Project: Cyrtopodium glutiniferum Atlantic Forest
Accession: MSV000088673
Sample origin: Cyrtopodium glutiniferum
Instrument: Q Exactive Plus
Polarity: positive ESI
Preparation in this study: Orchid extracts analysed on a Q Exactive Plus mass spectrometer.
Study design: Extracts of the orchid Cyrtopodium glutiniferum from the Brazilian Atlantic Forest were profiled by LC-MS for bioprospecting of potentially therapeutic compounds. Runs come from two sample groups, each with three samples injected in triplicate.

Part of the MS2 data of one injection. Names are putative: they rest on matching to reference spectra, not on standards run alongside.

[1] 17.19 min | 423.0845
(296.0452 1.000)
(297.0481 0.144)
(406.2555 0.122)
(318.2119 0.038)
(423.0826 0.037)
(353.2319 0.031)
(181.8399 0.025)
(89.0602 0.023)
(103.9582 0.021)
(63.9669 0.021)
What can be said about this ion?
Unassigned.

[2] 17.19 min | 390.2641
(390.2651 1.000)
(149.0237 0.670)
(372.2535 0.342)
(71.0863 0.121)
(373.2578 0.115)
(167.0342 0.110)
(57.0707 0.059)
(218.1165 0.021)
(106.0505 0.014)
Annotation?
The ion is C23H36NO4+.
Peak assignments: 390.2651 precursor; 167.0342 C8H7O4+; 149.0237 C8H5O3+; 71.0863 C5H11+; 57.0707 C4H9+

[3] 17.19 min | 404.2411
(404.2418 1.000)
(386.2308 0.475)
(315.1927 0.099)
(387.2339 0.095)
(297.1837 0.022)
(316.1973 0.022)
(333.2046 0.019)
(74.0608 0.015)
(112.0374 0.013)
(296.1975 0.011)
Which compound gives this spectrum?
Ion C21H35NNaO5+, likely [M+Na]+ of C21H35NO5; structure open.
Peak assignments: 404.2418 precursor; 386.2308 C21H33NNaO4+ loss of H2O; 297.1837 C18H26NaO2+

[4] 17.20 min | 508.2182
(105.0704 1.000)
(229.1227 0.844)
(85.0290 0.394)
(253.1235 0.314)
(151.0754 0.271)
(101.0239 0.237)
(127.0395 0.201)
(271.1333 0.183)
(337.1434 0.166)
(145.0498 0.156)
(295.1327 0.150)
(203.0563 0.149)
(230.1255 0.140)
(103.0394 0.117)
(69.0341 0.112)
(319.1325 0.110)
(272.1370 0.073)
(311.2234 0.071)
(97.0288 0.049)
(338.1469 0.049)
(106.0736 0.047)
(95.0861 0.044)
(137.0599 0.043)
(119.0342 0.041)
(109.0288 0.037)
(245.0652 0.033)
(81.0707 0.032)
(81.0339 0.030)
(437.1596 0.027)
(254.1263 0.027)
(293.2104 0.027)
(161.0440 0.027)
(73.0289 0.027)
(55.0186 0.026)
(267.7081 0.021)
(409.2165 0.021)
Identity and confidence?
Ion C25H34NO10+, likely [M+NH4]+ of C25H30O10; structure open.
Peak assignments: 271.1333 C17H19O3+; 253.1235 C17H17O2+; 229.1227 C15H17O2+; 203.0563 C8H11O6+; 151.0754 C9H11O2+; 145.0498 C6H9O4+; 137.0599 C8H9O2+; 127.0395 C6H7O3+; 119.0342 C4H7O4+; 105.0704 C8H9+; 103.0394 C4H7O3+; 101.0239 C4H5O3+; 97.0288 C5H5O2+; 95.0861 C7H11+; 85.0290 C4H5O2+; 69.0341 C4H5O+

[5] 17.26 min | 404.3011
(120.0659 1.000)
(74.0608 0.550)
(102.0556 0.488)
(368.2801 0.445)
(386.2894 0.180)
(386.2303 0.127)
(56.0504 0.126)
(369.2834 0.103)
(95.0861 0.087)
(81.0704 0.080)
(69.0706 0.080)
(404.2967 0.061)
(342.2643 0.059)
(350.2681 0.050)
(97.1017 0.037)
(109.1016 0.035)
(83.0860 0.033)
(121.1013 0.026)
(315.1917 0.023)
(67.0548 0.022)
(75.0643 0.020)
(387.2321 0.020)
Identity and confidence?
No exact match. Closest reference: 3-hydroxytetradecanoyl homoserine, CCCCCCCCCCCC(O)CC(=O)NC(CCO)C(=O)O ([M+H]+ 346.2588), shifted by +58.0419 (+C3H6O). Likely C21H41NO6, observed as [M+H]+. The scaffold is a hypothesis.
Peak assignments: 368.2801 C21H38NO4+ loss of 2 H2O; 121.1013 C9H13+; 120.0659 C4H10NO3+; 109.1016 C8H13+; 102.0556 C4H8NO2+; 97.1017 C7H13+; 95.0861 C7H11+; 83.0860 C6H11+; 81.0704 C6H9+; 74.0608 C3H8NO+; 69.0706 C5H9+; 67.0548 C5H7+; 56.0504 C3H6N+

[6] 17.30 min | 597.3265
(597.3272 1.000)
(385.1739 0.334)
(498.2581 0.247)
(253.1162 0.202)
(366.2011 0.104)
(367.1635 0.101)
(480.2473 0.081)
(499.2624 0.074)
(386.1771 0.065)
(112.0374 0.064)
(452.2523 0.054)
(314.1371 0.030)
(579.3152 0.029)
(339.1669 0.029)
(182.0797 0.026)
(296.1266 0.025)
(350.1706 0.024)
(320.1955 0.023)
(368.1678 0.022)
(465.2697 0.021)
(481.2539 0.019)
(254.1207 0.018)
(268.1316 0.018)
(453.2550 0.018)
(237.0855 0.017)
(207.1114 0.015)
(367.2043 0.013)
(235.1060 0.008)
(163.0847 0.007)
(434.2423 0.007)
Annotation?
Ion C30H46N4NaO7+, likely [M+Na]+ of C30H46N4O7; structure open.
Peak assignments: 597.3272 precursor; 498.2581 C25H37N3NaO6+ loss of C5H9NO; 465.2697 C21H38N4NaO6+; 366.2011 C16H29N3NaO5+; 350.1706 C15H25N3NaO5+; 320.1955 C15H27N3NaO3+; 314.1371 C16H21NNaO4+; 296.1266 C16H19NNaO3+; 268.1316 C15H19NNaO2+; 237.0855 C9H14N2NaO4+; 207.1114 C9H16N2NaO2+; 182.0797 C7H13NNaO3+; 112.0374 C3H7NNaO2+

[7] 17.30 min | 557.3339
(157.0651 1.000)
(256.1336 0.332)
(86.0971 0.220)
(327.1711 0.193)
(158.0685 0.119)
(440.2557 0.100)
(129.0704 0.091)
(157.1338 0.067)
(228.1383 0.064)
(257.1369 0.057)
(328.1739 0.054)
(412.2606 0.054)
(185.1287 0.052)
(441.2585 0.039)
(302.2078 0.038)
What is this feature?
Ion C30H45N4O6+, likely [M+H]+ of C30H44N4O6; structure open. Class: Carboxylic acids and derivatives.
Peak assignments: 440.2557 C25H34N3O4+; 412.2606 C24H34N3O3+; 327.1711 C19H23N2O3+; 256.1336 C16H18NO2+; 185.1287 C9H17N2O2+; 157.1338 C8H17N2O+; 157.0651 C11H9O+; 129.0704 C10H9+; 86.0971 C5H12N+
Possible structures for C30H44N4O6 [M+H]+ (probability): Turnagainolide B, CCC(C)C1NC(=O)C(C)NC(=O)C(C(C)C)NC(=O)CC(C=Cc2ccccc2)OC(=O)C(C(C)C)NC1=O, p=0.30; CCC(C)C(NC(=O)C(C)NC(=O)C(NC(=O)C=CC=Cc1ccccc1)C(C)C)C(=O)NC(C(=O)O)C(C)C (in silico), p=0.08; something else, p=0.62

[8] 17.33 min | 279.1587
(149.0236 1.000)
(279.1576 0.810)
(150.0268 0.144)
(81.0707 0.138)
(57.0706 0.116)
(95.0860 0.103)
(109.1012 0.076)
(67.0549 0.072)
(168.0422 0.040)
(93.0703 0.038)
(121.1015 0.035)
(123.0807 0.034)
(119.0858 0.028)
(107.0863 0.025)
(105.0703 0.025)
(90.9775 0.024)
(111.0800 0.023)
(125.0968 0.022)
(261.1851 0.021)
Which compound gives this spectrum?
[M+H]+ of C16H22O4. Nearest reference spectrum Dibutyl phthalate, CCCCOC(=O)c1ccccc1C(=O)OCCCC; the fit is partial, so an isomer is as likely. The spectrum does not separate it from Diisobutyl phthalate (CC(C)COC(=O)c1ccccc1C(=O)OCC(C)C). Compound class: Benzenoids / Benzene and substituted derivatives.
Peak assignments: 279.1576 precursor; 149.0236 C8H5O3+; 121.1015 C9H13+; 119.0858 C9H11+; 109.1012 C8H13+; 105.0703 C8H9+; 95.0860 C7H11+; 81.0707 C6H9+; 67.0549 C5H7+; 57.0706 C4H9+

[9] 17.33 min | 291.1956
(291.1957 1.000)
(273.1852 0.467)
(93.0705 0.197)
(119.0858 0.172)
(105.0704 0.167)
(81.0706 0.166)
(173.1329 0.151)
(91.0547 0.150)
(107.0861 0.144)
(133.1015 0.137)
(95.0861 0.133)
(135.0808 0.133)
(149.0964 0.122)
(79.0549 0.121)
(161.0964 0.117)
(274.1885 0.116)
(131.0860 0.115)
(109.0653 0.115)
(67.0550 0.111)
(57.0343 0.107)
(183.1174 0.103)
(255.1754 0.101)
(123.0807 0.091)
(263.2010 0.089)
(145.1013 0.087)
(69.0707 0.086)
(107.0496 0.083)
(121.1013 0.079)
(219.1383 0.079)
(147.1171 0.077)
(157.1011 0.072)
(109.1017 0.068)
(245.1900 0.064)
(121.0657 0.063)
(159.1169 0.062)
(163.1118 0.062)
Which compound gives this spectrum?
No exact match. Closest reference: 8-[3-oxo-2-[(E)-pent-2-enyl]cyclopenten-1-yl]octanoic acid, CCC=CCC1=C(CCCCCCCC(=O)O)CCC1=O ([M+H]+ 293.2111), shifted by -2.0157 (-H2). Likely C18H26O3, observed as [M+H]+. Reads as two fewer hydrogens (one more ring or double bond). The link is tentative.
Peak assignments: 291.1957 precursor; 273.1852 C18H25O2+ loss of H2O; 255.1754 C18H23O+ loss of 2 H2O; 219.1383 C14H19O2+ loss of C4H8O; 173.1329 C13H17+; 163.1118 C11H15O+; 161.0964 C11H13O+; 159.1169 C12H15+; 157.1011 C12H13+; 149.0964 C10H13O+; 147.1171 C11H15+; 145.1013 C11H13+; 135.0808 C9H11O+; 133.1015 C10H13+; 131.0860 C10H11+; 123.0807 C8H11O+; 121.1013 C9H13+; 121.0657 C8H9O+; 119.0858 C9H11+; 109.1017 C8H13+; 109.0653 C7H9O+; 107.0861 C8H11+; 107.0496 C7H7O+; 105.0704 C8H9+; 95.0861 C7H11+; 93.0705 C7H9+; 91.0547 C7H7+; 81.0706 C6H9+; 79.0549 C6H7+

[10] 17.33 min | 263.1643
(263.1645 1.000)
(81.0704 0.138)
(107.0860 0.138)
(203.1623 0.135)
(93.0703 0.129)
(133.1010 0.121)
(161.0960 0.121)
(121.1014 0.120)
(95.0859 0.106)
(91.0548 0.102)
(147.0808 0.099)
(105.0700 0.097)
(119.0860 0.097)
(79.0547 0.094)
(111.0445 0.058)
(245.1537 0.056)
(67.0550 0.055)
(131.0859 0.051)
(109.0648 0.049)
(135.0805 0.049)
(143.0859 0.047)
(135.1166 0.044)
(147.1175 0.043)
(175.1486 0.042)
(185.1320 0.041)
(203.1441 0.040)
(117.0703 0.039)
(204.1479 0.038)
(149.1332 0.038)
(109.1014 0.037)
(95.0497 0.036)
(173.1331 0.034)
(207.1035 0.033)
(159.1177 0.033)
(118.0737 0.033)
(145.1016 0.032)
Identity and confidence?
The ion is C16H23O3+.
Peak assignments: 263.1645 precursor; 245.1537 C16H21O2+ loss of H2O; 203.1441 C14H19O+ loss of C2H4O2; 175.1486 C13H19+ loss of C3H4O3; 173.1331 C13H17+ loss of C3H6O3; 161.0960 C11H13O+; 159.1177 C12H15+; 149.1332 C11H17+; 147.1175 C11H15+; 147.0808 C10H11O+; 145.1016 C11H13+; 143.0859 C11H11+; 135.1166 C10H15+; 135.0805 C9H11O+; 133.1010 C10H13+; 131.0859 C10H11+; 121.1014 C9H13+; 119.0860 C9H11+; 117.0703 C9H9+; 111.0445 C6H7O2+; 109.1014 C8H13+; 109.0648 C7H9O+; 107.0860 C8H11+; 105.0700 C8H9+; 95.0859 C7H11+; 95.0497 C6H7O+; 93.0703 C7H9+; 91.0548 C7H7+; 81.0704 C6H9+; 79.0547 C6H7+; 67.0550 C5H7+

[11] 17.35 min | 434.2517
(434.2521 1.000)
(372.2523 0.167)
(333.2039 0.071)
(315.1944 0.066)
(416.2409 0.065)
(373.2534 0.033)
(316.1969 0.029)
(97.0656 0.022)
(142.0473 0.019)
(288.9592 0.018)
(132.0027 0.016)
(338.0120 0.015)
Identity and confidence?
Ion C22H37NNaO6+, likely [M+Na]+ of C22H37NO6; structure open.
Peak assignments: 434.2521 precursor; 372.2523 C21H35NNaO3+ loss of CH2O3; 315.1944 C18H28NaO3+; 142.0473 C4H9NNaO3+; 97.0656 C6H9O+

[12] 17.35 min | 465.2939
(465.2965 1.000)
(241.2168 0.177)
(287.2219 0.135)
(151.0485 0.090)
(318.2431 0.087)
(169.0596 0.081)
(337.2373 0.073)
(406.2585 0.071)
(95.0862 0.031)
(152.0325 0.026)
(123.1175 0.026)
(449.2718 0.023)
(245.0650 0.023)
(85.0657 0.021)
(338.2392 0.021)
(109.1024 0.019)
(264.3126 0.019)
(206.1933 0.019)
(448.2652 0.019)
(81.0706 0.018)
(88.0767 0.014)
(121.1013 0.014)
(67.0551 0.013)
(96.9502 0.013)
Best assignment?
Ion C23H42N2NaO6+, likely [M+Na]+ of C23H42N2O6; structure open. Class: Carboxylic acids and derivatives.
Peak assignments: 465.2965 precursor; 406.2585 C21H37NNaO5+ loss of C2H5NO; 337.2373 C18H34NaO4+; 241.2168 C15H29O2+; 169.0596 C5H10N2NaO3+; 152.0325 C5H7NNaO3+; 151.0485 C5H8N2NaO2+; 123.1175 C9H15+; 121.1013 C9H13+; 109.1024 C8H13+; 95.0862 C7H11+; 88.0767 C4H10NO+; 85.0657 C5H9O+; 81.0706 C6H9+; 67.0551 C5H7+
